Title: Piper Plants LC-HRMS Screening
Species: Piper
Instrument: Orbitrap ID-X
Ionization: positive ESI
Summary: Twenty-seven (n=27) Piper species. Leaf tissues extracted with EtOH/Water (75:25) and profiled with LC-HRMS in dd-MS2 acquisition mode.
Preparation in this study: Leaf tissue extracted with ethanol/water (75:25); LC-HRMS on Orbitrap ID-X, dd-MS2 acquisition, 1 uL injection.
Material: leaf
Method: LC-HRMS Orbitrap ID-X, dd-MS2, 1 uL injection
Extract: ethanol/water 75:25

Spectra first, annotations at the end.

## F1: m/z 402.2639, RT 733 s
m/z 70.0650: 133 C4H8N+ | 72.0807: 999 C4H10N+ | 73.0840: 183 | 84.0807: 115 C5H10N+ | 98.0600: 707 C5H8NO+ | 99.0633: 170 | 135.0440: 610 C8H7O2+ | 136.0475: 305 | 175.0755: 167 C11H11O2+ | 176.0789: 131
## F2: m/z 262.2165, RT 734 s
m/z 72.0806: 94 C4H10N+ | 95.0854: 104 C7H11+ | 105.0697: 152 C8H9+ | 131.0854: 98 C10H11+ | 133.1010: 89 C10H13+ | 145.1012: 131 C11H13+ | 147.1168: 145 C11H15+ | 187.1482: 178 C14H19+ loss of C3H9NO | 244.2061: 999 C17H26N+ loss of H2O | 262.2165: 410 C17H28NO+ precursor
## F3: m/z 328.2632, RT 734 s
m/z 70.0649: 272 C4H8N+ | 72.0805: 999 C4H10N+ | 79.0540: 149 C6H7+ | 91.0540: 172 C7H7+ | 93.0697: 182 C7H9+ | 98.0598: 699 C5H8NO+ | 105.0696: 320 C8H9+ | 119.0853: 166 C9H11+ | 133.1011: 169 C10H13+ | 215.1799: 148 C16H23+
## F4: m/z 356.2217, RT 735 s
m/z 70.0649: 145 C4H8N+ | 72.0805: 600 C4H10N+ | 84.0806: 56 C5H10N+ | 98.0598: 606 C5H8NO+ | 117.0698: 59 C9H9+ | 131.0490: 76 C9H7O+ | 135.0440: 999 C8H7O2+ | 145.0648: 67 C10H9O+ | 161.0597: 122 C10H9O2+ | 175.0755: 214 C11H11O2+
## F5: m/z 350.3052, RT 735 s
m/z 67.0538: 108 C5H7+ | 69.0694: 59 C5H9+ | 70.0647: 134 C4H8N+ | 72.0803: 999 C4H10N+ | 81.0694: 173 C6H9+ | 95.0850: 168 C7H11+ | 98.0596: 843 C5H8NO+ | 109.1007: 82 C8H13+ | 121.1007: 55 C9H13+ | 332.2943: 395 C22H38NO+ loss of H2O
## F6: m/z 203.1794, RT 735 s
m/z 67.0540: 338 C5H7+ | 81.0696: 456 C6H9+ | 91.0540: 433 C7H7+ | 93.0696: 342 C7H9+ | 95.0853: 779 C7H11+ | 105.0696: 999 C8H9+ loss of C7H14 | 109.1010: 352 C8H13+ loss of C7H10 | 119.0854: 611 C9H11+ loss of C6H12 | 133.1011: 378 C10H13+ loss of C5H10 | 147.1168: 620 C11H15+ loss of C4H8
## F7: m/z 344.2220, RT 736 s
m/z 69.0696: 119 C5H9+ | 84.0805: 106 C5H10N+ tetrahydropyridinium (piperidine type) | 86.0961: 535 C5H12N+ (*N1CCCCC1) | 98.0961: 110 C6H12N+ | 112.0754: 323 C6H10NO+ (*C(=O)N1CCCCC1) | 135.0438: 999 C8H7O2+ | 344.2220: 40 C21H30NO3+ precursor
## F8: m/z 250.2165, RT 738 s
m/z 55.0541: 534 C4H7+ | 67.0541: 41 C5H7+ | 70.0648: 196 C4H8N+ | 72.0805: 538 C4H10N+ | 81.0697: 67 C6H9+ | 95.0852: 82 C7H11+ | 98.0598: 999 C5H8NO+ | 124.0753: 61 C7H10NO+
## F9: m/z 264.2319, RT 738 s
m/z 60.0442: 875 C2H6NO+ | 69.0696: 71 C5H9+ | 81.0696: 402 C6H9+ | 93.0696: 314 C7H9+ | 95.0853: 159 C7H11+ | 107.0853: 165 C8H11+ | 109.1010: 130 C8H13+ | 121.1010: 999 C9H13+ | 135.1167: 76 C10H15+ | 149.1324: 210 C11H17+
## F10: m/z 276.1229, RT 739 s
m/z 67.0542: 170 C5H7+ | 70.0651: 230 C4H8N+ | 72.0807: 637 C4H10N+ | 81.0698: 108 C6H9+ | 93.0699: 101 C7H9+ | 95.0855: 97 C7H11+ | 98.0600: 806 C5H8NO+ | 175.0392: 124 C10H7O3+ | 190.0262: 470 C10H6O4+• | 205.0497: 999 C11H9O4+ loss of C4H9N
## F11: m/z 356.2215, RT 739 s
m/z 70.0650: 106 C4H8N+ | 72.0807: 509 C4H10N+ | 84.0807: 395 C5H10N+ | 98.0600: 706 C5H8NO+ | 124.0757: 96 C7H10NO+ | 131.0491: 58 C9H7O+ | 135.0440: 999 C8H7O2+ | 161.0598: 90 C10H9O2+ | 234.1856: 103 C15H24NO+ | 356.2220: 64 C22H30NO3+ precursor
## F12: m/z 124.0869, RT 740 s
m/z 63.0439: 78 | 82.0650: 58 C5H8N+ loss of CH2N2 | 83.0601: 190 C4H7N2+ loss of C2H3N | 96.0440: 91 | 107.0607: 68 C6H7N2+ loss of NH3 | 124.0868: 999 C6H10N3+ precursor
## F13: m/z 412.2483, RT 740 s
m/z 72.0804: 115 C4H10N+ | 81.0695: 54 C6H9+ | 95.0851: 165 C7H11+ | 98.0596: 318 C5H8NO+ | 123.0800: 59 C8H11O+ | 194.1538: 999 C12H20NO+ | 205.0496: 145 C11H9O4+ | 276.1237: 48
## F14: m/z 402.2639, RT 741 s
m/z 70.0648: 165 C4H8N+ | 72.0805: 983 C4H10N+ | 84.0805: 103 C5H10N+ | 98.0598: 908 C5H8NO+ | 135.0439: 999 C8H7O2+ | 140.1070: 48 C8H14NO+ | 154.1225: 53 C9H16NO+ | 161.0595: 105 C10H9O2+ | 175.0755: 150 C11H11O2+ | 384.2541: 62
## F15: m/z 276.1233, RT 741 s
m/z 67.0541: 219 C5H7+ | 70.0650: 242 C4H8N+ | 72.0806: 769 C4H10N+ | 81.0697: 125 C6H9+ | 93.0697: 128 C7H9+ | 95.0854: 118 C7H11+ | 98.0599: 864 C5H8NO+ | 175.0390: 128 C10H7O3+ | 190.0259: 473 C10H6O4+• | 205.0495: 999 C11H9O4+ loss of C4H9N
## F16: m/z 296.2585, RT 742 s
m/z 57.0697: 355 C4H9+ | 67.0540: 228 C5H7+ | 69.0696: 124 C5H9+ | 70.0649: 178 C4H8N+ | 72.0805: 883 C4H10N+ | 81.0697: 264 C6H9+ | 83.0852: 94 C6H11+ | 95.0853: 261 C7H11+ | 98.0598: 999 C5H8NO+ | 109.1010: 111 C8H13+
## F17: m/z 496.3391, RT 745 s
m/z 86.0963: 187 C5H12N+ | 89.0596: 87 | 104.1068: 876 C5H14NO+ | 105.1102: 305 | 106.1121: 63 | 124.9996: 97 C2H6O4P+ | 165.0547: 130 C9H9O3+ | 184.0734: 999 C5H15NO4P+ | 185.0768: 439 | 186.0778: 330
## F18: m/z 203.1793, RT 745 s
m/z 67.0540: 417 C5H7+ | 81.0696: 548 C6H9+ | 93.0696: 370 C7H9+ | 95.0853: 848 C7H11+ | 105.0696: 999 C8H9+ loss of C7H14 | 107.0853: 366 C8H11+ loss of C7H12 | 109.1009: 482 C8H13+ loss of C7H10 | 119.0853: 974 C9H11+ loss of C6H12 | 133.1010: 552 C10H13+ loss of C5H10 | 147.1167: 508 C11H15+ loss of C4H8
## F19: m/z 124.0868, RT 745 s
m/z 55.0539: 45 C4H7+ loss of C2H3N3 | 80.0575: 70 | 82.0730: 142 | 83.0602: 218 C4H7N2+ loss of C2H3N | 124.0867: 999 C6H10N3+ precursor
## F20: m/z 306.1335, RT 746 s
m/z 70.0649: 102 C4H8N+ | 98.0598: 262 C5H8NO+ | 192.0415: 96 | 220.0367: 802 C11H8O5+• | 235.0602: 999 C12H11O5+ loss of C4H9N

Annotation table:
F1 (402.2639): Ion C24H36NO4+, likely [M+H]+ of C24H35NO4; structure open. Class: Benzodioxoles.
F2 (262.2165): Ion formula C17H28NO+; adduct and structure open. Confidence 0.99.
F3 (328.2632): Ion formula C22H34NO+; adduct and structure open. Class: Pyrrolidines.
F4 (356.2217): Ion formula C22H30NO3+; adduct and structure open.
F5 (350.3052): Ion C22H40NO2+, likely [M+H]+ of C22H39NO2; structure open. Confidence 0.95.
F6 (203.1794): Ion formula C15H23+; adduct and structure open.
F7 (344.2220): C21H29NO3, seen as [M+H]+. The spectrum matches Piperolein B, C(CCC=Cc1ccc2c(c1)OCO2)CCCC(=O)N1CCCCC1 (MSI level 2). (Organoheterocyclic compounds > Benzodioxoles)
F8 (250.2165): Ion C16H28NO+, likely [M+H]+ of C16H27NO; structure open.
F9 (264.2319): Ion formula C17H30NO+; adduct and structure open. Class: Prenol lipids.
Possible structures for C17H29NO [M+H]+ (probability): CC(=O)NC1(C)CCC(C(C)=CC=CC(C)C)CC1: 0.16; CC(=O)NC(C)(CCC=C(C)C)C1CC=C(C)CC1 (in silico): 0.06; CC(=O)NC12CCCC(C)(CCC3C1CC3(C)C)C2: 0.04; other: 0.74
F10 (276.1229): Ion formula C15H18NO4+; adduct and structure open. Class: Benzodioxoles. Confidence 1.00.
F11 (356.2215): Ion formula C22H30NO3+; adduct and structure open. Confidence 1.00.
F12 (124.0869): Ion formula C6H10N3+; adduct and structure open.
F13 (412.2483): Best ion formula, uncertain: C25H34NO4+. Confidence 0.81.
F14 (402.2639): Ion C24H36NO4+, likely [M+H]+ of C24H35NO4; structure open. Class: Benzodioxoles.
F15 (276.1233): Ion formula C15H18NO4+; adduct and structure open. Class: Benzodioxoles.
F16 (296.2585): Ion C18H34NO2+, likely [M+H]+ of C18H33NO2; structure open.
F17 (496.3391): LPC 16:0, C24H50NO7P, [M+H]+; lysophosphatidylcholine by its class-specific fragments.
F18 (203.1793): Ion formula C15H23+; adduct and structure open.
F19 (124.0868): Ion formula C6H10N3+; adduct and structure open. Confidence 0.99.
F20 (306.1335): Ion formula C16H20NO5+; adduct and structure open.
